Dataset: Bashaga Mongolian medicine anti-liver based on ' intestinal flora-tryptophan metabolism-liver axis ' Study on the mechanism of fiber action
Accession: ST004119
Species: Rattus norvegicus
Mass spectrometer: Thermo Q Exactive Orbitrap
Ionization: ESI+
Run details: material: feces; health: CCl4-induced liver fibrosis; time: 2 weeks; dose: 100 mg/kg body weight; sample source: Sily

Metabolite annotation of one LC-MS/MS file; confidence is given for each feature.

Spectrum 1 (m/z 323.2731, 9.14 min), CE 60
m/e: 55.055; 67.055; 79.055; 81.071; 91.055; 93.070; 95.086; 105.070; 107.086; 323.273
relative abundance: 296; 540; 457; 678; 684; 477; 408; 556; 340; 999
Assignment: Ion formula C24H35+; adduct and structure open. Another ion of the same compound would help confirm this.
Assigned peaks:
323.273: C24H35+ (precursor)
107.086: C8H11+
105.070: C8H9+
95.086: C7H11+
93.070: C7H9+
91.055: C7H7+
81.071: C6H9+
79.055: C6H7+
67.055: C5H7+
55.055: C4H7+

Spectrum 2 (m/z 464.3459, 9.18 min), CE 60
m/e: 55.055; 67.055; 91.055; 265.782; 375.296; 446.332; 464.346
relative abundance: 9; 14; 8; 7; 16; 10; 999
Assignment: No annotation.

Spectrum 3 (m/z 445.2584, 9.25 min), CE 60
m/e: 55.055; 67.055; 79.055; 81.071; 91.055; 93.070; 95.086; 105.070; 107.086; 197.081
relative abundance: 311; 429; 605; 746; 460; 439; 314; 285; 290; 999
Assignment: Ion formula C26H37O6+; adduct and structure open.
Assigned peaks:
197.081: C10H13O4+
107.086: C8H11+
105.070: C8H9+
95.086: C7H11+
93.070: C7H9+
91.055: C7H7+
81.071: C6H9+
79.055: C6H7+
67.055: C5H7+
55.055: C4H7+
